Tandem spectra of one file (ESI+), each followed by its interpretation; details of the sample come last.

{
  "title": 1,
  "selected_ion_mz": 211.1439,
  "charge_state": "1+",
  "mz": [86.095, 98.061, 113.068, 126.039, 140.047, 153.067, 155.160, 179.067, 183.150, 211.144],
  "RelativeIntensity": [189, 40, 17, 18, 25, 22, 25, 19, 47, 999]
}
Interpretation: Ion formula C11H19N2O2+; adduct and structure open. Retention 12.0 min.
Ranked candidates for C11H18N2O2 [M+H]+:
- CCCCC1NC(=O)C2CCCN2C1=O 14%
- Cyclo(proline-leucine), CC(C)CC1NC(=O)C2CCCN2C1=O 12%
- not listed 74%
Assigned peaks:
- 211.144 precursor
- 183.150 C10H19N2O+
- 98.061 C5H8NO+
- 86.095 C5H12N+

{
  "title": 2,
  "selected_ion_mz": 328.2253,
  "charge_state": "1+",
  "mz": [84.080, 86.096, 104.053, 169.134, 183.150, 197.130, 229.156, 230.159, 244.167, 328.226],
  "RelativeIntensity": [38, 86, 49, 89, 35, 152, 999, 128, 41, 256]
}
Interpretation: Ion C16H30N3O4+, likely [M+H]+ of C16H29N3O4; structure open. Class: Carboxylic acids and derivatives. Retention 2.2 min.
Ranked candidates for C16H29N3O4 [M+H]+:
- Diprotin B, CC(C)CC(NC(=O)C1CCCN1C(=O)C(N)C(C)C)C(=O)O 50%
- CCC(C)C(NC(=O)C1CCCN1C(=O)C(N)C(C)C)C(=O)O 31%
- not listed 19%
Assigned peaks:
- 328.226 precursor
- 197.130 C10H17N2O2+
- 169.134 C9H17N2O+
- 86.096 C5H12N+

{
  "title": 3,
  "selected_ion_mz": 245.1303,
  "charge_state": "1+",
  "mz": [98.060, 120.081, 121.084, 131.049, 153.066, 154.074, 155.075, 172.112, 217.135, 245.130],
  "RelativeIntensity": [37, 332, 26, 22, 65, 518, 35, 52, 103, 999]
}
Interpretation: Ion formula C14H17N2O2+; adduct and structure open. Class: Carboxylic acids and derivatives. Retention 2.5 min.
Assigned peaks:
- 245.130 precursor
- 217.135 C13H17N2O+
- 172.112 C12H14N+
- 153.066 C7H9N2O2+
- 131.049 C9H7O+
- 120.081 C8H10N+
- 98.060 C5H8NO+

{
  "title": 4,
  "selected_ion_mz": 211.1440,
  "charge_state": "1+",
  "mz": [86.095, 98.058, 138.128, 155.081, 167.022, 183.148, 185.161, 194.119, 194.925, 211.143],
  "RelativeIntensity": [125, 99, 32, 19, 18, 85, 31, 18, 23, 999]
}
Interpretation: Ion formula C11H19N2O2+; adduct and structure open. Class: Carboxylic acids and derivatives. Retention 12.2 min.
Ranked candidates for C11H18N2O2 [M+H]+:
- Cyclo(proline-leucine), CC(C)CC1NC(=O)C2CCCN2C1=O 22%
- CCCCC1NC(=O)C2CCCN2C1=O 5%
- not listed 73%
Assigned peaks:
- 211.143 precursor
- 194.119 C11H16NO2+
- 183.148 C10H19N2O+
- 155.081 C7H11N2O2+
- 138.128 C9H16N+
- 98.058 C5H8NO+
- 86.095 C5H12N+

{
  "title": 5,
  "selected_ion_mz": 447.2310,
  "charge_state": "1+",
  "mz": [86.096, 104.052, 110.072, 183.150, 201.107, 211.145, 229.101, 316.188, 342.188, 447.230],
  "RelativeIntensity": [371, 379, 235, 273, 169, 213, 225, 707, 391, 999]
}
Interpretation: Ion C19H35N4O6S+, likely [M+H]+ of C19H34N4O6S; structure open. Retention 1.9 min.
Ranked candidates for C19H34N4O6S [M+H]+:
- CSCCC(N)C(=O)N1CCCC1C(=O)NC(CC(C)C)C(=O)NC(CO)C(=O)O (in silico) 8%
- CCC(C)C(NC(=O)C1CCCN1C(=O)C(N)CCSC)C(=O)NC(CO)C(=O)O (in silico) 7%
- not listed 85%
Assigned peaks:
- 447.230 precursor
- 342.188 C17H28NO6+
- 211.145 C11H19N2O2+
- 201.107 C9H17N2OS+
- 183.150 C10H19N2O+
- 110.072 C5H8N3+
- 104.052 C4H10NS+
- 86.096 C5H12N+

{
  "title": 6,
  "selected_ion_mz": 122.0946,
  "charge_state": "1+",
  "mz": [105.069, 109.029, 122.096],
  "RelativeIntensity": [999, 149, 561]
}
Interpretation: Ion formula C8H12N+; adduct and structure open. Retention 11.1 min.
Assigned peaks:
- 122.096 precursor
- 105.069 C8H9+

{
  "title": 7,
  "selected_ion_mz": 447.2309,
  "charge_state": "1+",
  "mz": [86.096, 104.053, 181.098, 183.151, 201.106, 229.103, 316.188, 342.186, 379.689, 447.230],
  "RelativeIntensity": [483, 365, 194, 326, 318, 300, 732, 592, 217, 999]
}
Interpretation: Ion C19H35N4O6S+, likely [M+H]+ of C19H34N4O6S; structure open. Retention 1.8 min.
Ranked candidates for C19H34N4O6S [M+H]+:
- CSCCC(N)C(=O)N1CCCC1C(=O)NC(CC(C)C)C(=O)NC(CO)C(=O)O (in silico) 8%
- CCC(C)C(NC(=O)C1CCCN1C(=O)C(N)CCSC)C(=O)NC(CO)C(=O)O (in silico) 7%
- not listed 85%
Assigned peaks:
- 342.186 C16H28N3O3S+
- 201.106 C9H17N2OS+
- 181.098 C9H13N2O2+
- 104.053 C4H10NS+
- 86.096 C5H12N+

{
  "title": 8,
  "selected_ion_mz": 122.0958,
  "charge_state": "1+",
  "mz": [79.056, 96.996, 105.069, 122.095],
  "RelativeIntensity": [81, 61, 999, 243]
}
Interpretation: Ion formula C8H12N+; adduct and structure open. Class: Benzene and substituted derivatives. Retention 11.7 min.
Assigned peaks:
- 122.095 precursor
- 105.069 C8H9+

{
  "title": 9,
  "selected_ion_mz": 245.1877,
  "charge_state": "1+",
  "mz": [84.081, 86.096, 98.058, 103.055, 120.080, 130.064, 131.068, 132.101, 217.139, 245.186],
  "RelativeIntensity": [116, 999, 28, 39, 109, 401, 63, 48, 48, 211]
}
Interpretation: Ion C12H25N2O3+, likely [M+H]+ of C12H24N2O3; structure open. Class: Carboxylic acids and derivatives. Retention 1.6 min.
Assigned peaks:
- 245.186 precursor
- 132.101 C6H14NO2+
- 130.064 C9H8N+
- 120.080 C8H10N+
- 86.096 C5H12N+
- 84.081 C5H10N+

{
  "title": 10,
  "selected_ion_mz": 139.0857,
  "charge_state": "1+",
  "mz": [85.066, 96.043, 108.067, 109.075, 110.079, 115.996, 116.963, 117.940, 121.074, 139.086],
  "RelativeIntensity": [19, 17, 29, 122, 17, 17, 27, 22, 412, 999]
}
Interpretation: Ion C7H11N2O+, likely [M+H]+ of C7H10N2O; structure open. Retention 10.4 min.
Ranked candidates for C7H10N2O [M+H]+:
- 2-(3-methylpyrazin-2-yl)ethanol, Cc1nccnc1CCO 15%
- 2-(6-methylpyrazin-2-yl)ethanol, Cc1cncc(CCO)n1 15%
- 2-(5-methylpyrazin-2-yl)ethanol, Cc1cnc(CCO)cn1 5%
- 3-(2-methyl-1H-imidazol-5-yl)prop-2-en-1-ol, Cc1ncc(C=CCO)[nH]1 3%
- not listed 62%
Assigned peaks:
- 139.086 precursor
- 121.074 C7H9N2+
- 109.075 C6H9N2+
- 96.043 C5H6NO+
- 85.066 C5H9O+

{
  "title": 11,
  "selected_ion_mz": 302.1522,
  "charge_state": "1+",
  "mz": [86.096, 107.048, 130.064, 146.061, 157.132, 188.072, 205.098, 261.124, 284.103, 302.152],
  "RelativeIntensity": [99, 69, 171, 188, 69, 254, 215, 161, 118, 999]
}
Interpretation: Ion formula C16H20N3O3+; adduct and structure open. Class: Carboxylic acids and derivatives. Retention 1.4 min.
Assigned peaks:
- 302.152 precursor
- 261.124 C14H17N2O3+
- 205.098 C11H13N2O2+
- 188.072 C11H10NO2+
- 146.061 C9H8NO+
- 130.064 C9H8N+
- 107.048 C7H7O+
- 86.096 C5H12N+

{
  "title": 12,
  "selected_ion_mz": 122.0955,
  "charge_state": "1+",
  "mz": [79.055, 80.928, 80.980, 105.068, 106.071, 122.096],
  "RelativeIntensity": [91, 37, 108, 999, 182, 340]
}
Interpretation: Ion formula C8H12N+; adduct and structure open. Class: Benzene and substituted derivatives. Retention 10.5 min.
Assigned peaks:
- 122.096 precursor
- 105.068 C8H9+
- 79.055 C6H7+

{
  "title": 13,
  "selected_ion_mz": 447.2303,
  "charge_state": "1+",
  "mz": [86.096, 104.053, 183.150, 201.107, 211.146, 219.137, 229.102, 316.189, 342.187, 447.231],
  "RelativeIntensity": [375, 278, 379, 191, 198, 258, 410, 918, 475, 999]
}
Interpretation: Ion C19H35N4O6S+, likely [M+H]+ of C19H34N4O6S; structure open. Retention 1.8 min.
Ranked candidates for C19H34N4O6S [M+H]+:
- CSCCC(N)C(=O)N1CCCC1C(=O)NC(CC(C)C)C(=O)NC(CO)C(=O)O (in silico) 8%
- CCC(C)C(NC(=O)C1CCCN1C(=O)C(N)CCSC)C(=O)NC(CO)C(=O)O (in silico) 7%
- not listed 85%
Assigned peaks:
- 447.231 precursor
- 219.137 C14H19O2+
- 211.146 C16H19+
- 201.107 C9H17N2OS+
- 183.150 C10H19N2O+
- 104.053 C4H10NS+
- 86.096 C5H12N+

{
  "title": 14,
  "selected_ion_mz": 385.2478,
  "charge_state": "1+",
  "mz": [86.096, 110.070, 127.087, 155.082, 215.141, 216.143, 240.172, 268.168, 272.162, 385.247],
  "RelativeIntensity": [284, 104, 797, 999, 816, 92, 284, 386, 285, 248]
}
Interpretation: Ion C18H33N4O5+, likely [M+H]+ of C18H32N4O5; structure open. Class: Polypeptides. Retention 2.2 min.
Assigned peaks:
- 385.247 precursor
- 155.082 C7H11N2O2+
- 127.087 C6H11N2O+
- 110.070 C5H8N3+
- 86.096 C5H12N+

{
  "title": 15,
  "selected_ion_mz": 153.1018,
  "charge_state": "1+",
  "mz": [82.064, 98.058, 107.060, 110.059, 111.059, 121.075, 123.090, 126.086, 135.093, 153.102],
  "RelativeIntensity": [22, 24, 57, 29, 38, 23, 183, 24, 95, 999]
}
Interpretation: Ion C8H13N2O+, likely [M+H]+ of C8H12N2O; structure open. Retention 11.4 min.
Ranked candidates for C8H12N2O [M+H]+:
- 2-(3,6-dimethylpyrazin-2-yl)ethanol, Cc1cnc(C)c(CCO)n1 30%
- 2-(5,6-dimethylpyrazin-2-yl)ethanol, Cc1ncc(CCO)nc1C 7%
- Cc1cnc(CCO)c(C)n1 (in silico) 6%
- not listed 57%
Assigned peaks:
- 153.102 precursor
- 123.090 C7H11N2+
- 121.075 C7H9N2+
- 110.059 C6H8NO+
- 107.060 C6H7N2+
- 98.058 C5H8NO+
- 82.064 C5H8N+

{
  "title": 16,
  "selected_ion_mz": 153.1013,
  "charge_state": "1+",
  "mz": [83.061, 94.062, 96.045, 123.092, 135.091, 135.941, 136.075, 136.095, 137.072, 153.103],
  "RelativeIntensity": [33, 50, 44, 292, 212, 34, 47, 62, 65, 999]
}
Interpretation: Ion formula C8H13N2O+; adduct and structure open. Retention 13.0 min.
Assigned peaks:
- 153.103 precursor
- 137.072 C7H9N2O+
- 136.075 C8H10NO+
- 135.091 C8H11N2+
- 123.092 C7H11N2+
- 96.045 C5H6NO+
- 83.061 C4H7N2+

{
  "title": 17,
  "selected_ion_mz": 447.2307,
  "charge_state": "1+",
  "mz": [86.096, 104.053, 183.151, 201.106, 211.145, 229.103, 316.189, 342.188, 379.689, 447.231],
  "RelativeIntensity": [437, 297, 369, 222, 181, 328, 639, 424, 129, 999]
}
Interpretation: Ion C19H35N4O6S+, likely [M+H]+ of C19H34N4O6S; structure open. Retention 1.9 min.
Ranked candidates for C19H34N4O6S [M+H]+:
- CSCCC(N)C(=O)N1CCCC1C(=O)NC(CC(C)C)C(=O)NC(CO)C(=O)O (in silico) 8%
- CCC(C)C(NC(=O)C1CCCN1C(=O)C(N)CCSC)C(=O)NC(CO)C(=O)O (in silico) 7%
- not listed 85%
Assigned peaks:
- 447.231 precursor
- 342.188 C17H28NO6+
- 211.145 C11H19N2O2+
- 201.106 C9H17N2OS+
- 183.151 C10H19N2O+
- 104.053 C4H10NS+
- 86.096 C5H12N+

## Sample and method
Study organism: Escherichia coli
Acquired on: maXis 4G
Study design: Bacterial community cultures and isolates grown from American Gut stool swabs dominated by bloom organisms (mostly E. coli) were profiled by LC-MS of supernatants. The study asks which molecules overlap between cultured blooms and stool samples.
Medium: tryptic soy broth
Extract: solid-phase extraction, methanol eluate
Material: culture supernatant
Study: AMG Bloom Attack
Keywords: bacteria, cultures, bloom
